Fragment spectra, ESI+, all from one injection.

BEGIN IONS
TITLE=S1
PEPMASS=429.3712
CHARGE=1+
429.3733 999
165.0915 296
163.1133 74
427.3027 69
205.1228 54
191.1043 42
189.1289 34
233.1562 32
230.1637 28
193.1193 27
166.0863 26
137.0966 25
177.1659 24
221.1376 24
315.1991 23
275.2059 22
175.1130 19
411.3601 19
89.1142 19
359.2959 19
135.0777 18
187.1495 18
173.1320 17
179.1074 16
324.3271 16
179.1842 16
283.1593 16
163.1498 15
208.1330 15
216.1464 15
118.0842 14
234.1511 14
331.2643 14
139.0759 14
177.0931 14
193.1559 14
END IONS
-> Composition C29H49O2+; not identified further. RT 9.8 min.
Annotated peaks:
137.0966: C9H13O+
139.0759: C8H11O2+
165.0915: C10H13O2+
173.1320: C13H17+
179.1074: C11H15O2+
205.1228: C13H17O2+
331.2643: C22H35O2+
359.2959: C24H39O2+
411.3601: C29H47O+
429.3733: C29H49O2+ (precursor)

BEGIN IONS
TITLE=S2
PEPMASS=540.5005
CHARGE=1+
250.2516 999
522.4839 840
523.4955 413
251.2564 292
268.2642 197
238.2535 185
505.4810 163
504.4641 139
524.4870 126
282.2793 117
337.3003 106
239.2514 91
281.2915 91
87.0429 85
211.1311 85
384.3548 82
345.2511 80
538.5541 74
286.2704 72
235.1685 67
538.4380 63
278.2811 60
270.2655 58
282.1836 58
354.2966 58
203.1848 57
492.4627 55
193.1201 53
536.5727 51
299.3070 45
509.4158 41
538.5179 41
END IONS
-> Composition C33H66NO4+; not identified further. RT 9.3 min.
Annotated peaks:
87.0429: C4H7O2+
211.1311: C12H19O3+
235.1685: C15H23O2+
238.2535: C16H32N+
250.2516: C17H32N+
268.2642: C17H34NO+
282.2793: C18H36NO+
522.4839: C33H64NO3+

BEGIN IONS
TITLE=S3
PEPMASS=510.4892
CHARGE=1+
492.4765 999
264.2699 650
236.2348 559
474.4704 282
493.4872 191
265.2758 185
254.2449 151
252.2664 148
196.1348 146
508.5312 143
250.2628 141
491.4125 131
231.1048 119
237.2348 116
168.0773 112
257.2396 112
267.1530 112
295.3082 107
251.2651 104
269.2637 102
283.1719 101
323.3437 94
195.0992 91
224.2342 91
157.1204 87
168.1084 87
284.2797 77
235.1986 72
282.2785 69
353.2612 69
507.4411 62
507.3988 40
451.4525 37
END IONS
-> Lipid: Cer 32:1;O2 (C32H63NO3, [M+H]+). RT 9.4 min.
Annotated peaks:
252.2664: C17H34N+
264.2699: C18H34N+
282.2785: C18H36NO+
492.4765: C32H62NO2+

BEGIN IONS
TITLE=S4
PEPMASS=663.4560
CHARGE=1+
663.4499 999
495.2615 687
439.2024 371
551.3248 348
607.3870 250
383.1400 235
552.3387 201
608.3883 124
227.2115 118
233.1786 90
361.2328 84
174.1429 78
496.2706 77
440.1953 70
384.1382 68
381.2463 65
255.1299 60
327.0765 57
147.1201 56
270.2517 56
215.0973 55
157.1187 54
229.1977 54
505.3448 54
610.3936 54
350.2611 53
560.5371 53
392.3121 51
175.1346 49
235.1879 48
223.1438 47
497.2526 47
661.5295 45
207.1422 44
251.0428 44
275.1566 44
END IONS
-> Composition C42H64O4P+; not identified further. RT 9.1 min.
Annotated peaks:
223.1438: C10H24O3P+
327.0765: C18H16O4P+
383.1400: C22H24O4P+
439.2024: C26H32O4P+
495.2615: C30H40O4P+
505.3448: C30H50O4P+
551.3248: C34H48O4P+
607.3870: C38H56O4P+
663.4499: C42H64O4P+ (precursor)

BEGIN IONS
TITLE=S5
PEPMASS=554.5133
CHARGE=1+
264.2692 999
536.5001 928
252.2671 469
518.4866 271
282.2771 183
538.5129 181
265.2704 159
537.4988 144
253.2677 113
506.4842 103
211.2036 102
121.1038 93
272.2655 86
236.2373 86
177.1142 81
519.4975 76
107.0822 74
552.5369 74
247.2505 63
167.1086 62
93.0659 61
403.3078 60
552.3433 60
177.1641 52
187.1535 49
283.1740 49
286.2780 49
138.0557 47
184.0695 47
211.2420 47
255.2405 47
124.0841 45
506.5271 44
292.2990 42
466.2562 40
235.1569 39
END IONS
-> Likely formula C34H67NO4 ([M+H]+, ion C34H68NO4+). RT 9.6 min.
Annotated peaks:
138.0557: C7H8NO2+
177.1641: C13H21+
211.2036: C14H27O+
211.2420: C15H31+
236.2373: C16H30N+
252.2671: C17H34N+
264.2692: C18H34N+
282.2771: C18H36NO+
292.2990: C20H38N+
536.5001: C34H66NO3+

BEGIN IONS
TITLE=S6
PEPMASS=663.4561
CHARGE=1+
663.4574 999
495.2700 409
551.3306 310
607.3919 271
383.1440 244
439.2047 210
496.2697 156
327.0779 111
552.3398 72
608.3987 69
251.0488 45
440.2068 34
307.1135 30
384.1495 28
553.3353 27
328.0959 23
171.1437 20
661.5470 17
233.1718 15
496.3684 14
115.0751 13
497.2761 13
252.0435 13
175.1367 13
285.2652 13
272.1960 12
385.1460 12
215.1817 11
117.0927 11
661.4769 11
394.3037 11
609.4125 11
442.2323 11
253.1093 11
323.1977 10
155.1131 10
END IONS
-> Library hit: Tris(2,4-di-tert-butylphenyl)phosphate; C42H63O4P; [M+H]+; CC(C)(C)c1ccc(OP(=O)(Oc2ccc(C(C)(C)C)cc2C(C)(C)C)Oc2ccc(C(C)(C)C)cc2C(C)(C)C)c(C(C)(C)C)c1. Isomers are not excluded. RT 9.2 min.
Annotated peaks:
439.2047: C26H32O4P+
551.3306: C34H48O4P+
607.3919: C38H56O4P+
663.4574: C42H64O4P+ (precursor)

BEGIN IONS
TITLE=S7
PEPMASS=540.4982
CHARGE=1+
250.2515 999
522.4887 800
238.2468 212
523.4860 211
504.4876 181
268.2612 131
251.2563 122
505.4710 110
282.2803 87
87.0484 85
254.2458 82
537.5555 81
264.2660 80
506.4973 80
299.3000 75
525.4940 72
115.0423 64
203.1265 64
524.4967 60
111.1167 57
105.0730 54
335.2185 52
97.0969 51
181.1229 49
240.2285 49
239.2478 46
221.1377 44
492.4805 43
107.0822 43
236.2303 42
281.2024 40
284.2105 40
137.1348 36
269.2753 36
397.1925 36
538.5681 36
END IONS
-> Composition C33H66NO4+; not identified further. RT 9.3 min.
Annotated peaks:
111.1167: C8H15+
181.1229: C11H17O2+
203.1265: C10H19O4+
250.2515: C17H32N+
254.2458: C16H32NO+
264.2660: C18H34N+
268.2612: C17H34NO+
282.2803: C18H36NO+
492.4805: C32H62NO2+
522.4887: C33H64NO3+

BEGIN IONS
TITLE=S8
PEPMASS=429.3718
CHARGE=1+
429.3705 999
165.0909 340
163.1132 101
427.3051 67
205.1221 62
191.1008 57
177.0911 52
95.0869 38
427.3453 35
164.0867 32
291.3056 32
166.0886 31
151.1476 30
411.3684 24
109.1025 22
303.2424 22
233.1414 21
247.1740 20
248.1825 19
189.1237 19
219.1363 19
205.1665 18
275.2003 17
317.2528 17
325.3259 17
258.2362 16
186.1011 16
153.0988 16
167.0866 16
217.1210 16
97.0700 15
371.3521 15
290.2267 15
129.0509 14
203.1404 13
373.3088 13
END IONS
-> Composition C29H49O2+; not identified further. RT 9.7 min.
Annotated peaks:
151.1476: C11H19+
165.0909: C10H13O2+
167.0866: C13H11+
177.0911: C11H13O2+
205.1221: C13H17O2+
217.1210: C14H17O2+
219.1363: C14H19O2+
275.2003: C18H27O2+
291.3056: C21H39+
429.3705: C29H49O2+ (precursor)

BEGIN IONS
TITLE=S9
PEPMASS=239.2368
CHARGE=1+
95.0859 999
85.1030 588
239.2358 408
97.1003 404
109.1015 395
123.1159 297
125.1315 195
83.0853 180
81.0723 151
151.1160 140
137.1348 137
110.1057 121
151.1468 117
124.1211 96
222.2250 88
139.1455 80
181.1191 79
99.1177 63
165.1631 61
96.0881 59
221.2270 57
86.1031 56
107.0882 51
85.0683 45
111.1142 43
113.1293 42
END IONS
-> Composition C16H31O+; not identified further. RT 7.7 min.
Annotated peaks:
83.0853: C6H11+
95.0859: C7H11+
97.1003: C7H13+
99.1177: C7H15+
109.1015: C8H13+
123.1159: C9H15+
125.1315: C9H17+
151.1468: C11H19+
165.1631: C12H21+
221.2270: C16H29+
239.2358: C16H31O+ (precursor)

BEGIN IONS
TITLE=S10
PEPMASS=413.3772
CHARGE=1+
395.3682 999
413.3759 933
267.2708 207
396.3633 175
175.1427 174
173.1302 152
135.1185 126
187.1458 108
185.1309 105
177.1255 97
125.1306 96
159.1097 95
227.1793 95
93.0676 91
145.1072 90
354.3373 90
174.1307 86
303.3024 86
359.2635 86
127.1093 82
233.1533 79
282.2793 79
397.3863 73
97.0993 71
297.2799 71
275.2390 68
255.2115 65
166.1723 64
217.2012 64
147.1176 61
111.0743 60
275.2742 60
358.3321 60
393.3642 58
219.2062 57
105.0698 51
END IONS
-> Composition C29H49O+; not identified further. Likely class: Steroids and steroid derivatives. RT 8.5 min.
Annotated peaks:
105.0698: C8H9+
147.1176: C11H15+
185.1309: C14H17+
227.1793: C17H23+
255.2115: C19H27+
275.2742: C20H35+
303.3024: C22H39+
395.3682: C29H47+
413.3759: C29H49O+ (precursor)
Candidates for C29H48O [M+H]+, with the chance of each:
24-Methylenelophenol, C=C(CCC(C)C1CCC2C3=CCC4C(C)C(O)CCC4(C)C3CCC21C)C(C)C 0.14
4,4-dimethyl-8,14-cholestadien-3beta-ol, CC(C)CCCC(C)C1CC=C2C3=C(CCC21C)C1(C)CCC(O)C(C)(C)C1CC3 0.04
not listed 0.82

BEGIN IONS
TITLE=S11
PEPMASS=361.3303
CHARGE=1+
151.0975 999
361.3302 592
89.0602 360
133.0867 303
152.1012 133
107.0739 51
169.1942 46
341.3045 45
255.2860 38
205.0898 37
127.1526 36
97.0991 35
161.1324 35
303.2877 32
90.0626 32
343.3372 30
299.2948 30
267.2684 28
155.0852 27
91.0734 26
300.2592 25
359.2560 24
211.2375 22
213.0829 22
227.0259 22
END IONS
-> Composition C21H45O4+; not identified further. Likely class: Organooxygen compounds. RT 7.8 min.
Annotated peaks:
151.0975: C6H15O4+
169.1942: C12H25+
361.3302: C21H45O4+ (precursor)

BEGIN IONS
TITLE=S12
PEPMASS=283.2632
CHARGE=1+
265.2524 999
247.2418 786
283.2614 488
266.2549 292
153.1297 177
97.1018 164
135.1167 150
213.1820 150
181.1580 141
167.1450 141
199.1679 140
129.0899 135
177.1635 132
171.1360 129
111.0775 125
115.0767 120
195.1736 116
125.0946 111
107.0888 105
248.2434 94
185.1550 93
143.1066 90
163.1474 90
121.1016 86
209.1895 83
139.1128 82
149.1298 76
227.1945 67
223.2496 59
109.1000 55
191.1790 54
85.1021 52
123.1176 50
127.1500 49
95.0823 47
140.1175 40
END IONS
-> Composition C18H35O2+; not identified further. RT 7.8 min.
Annotated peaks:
85.1021: C6H13+
97.1018: C7H13+
109.1000: C8H13+
121.1016: C9H13+
123.1176: C9H15+
125.0946: C8H13O+
129.0899: C7H13O2+
135.1167: C10H15+
139.1128: C9H15O+
143.1066: C8H15O2+
181.1580: C12H21O+
195.1736: C13H23O+
199.1679: C12H23O2+
209.1895: C14H25O+
247.2418: C18H31+
265.2524: C18H33O+
283.2614: C18H35O2+ (precursor)

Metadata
Source: Homo sapiens
Acquired on: maXis
Preparation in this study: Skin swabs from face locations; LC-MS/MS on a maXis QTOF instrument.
Treatment: Colgate facial cleanser
Material: facial skin swab
Time: day 1, 24 hours after first use
Project: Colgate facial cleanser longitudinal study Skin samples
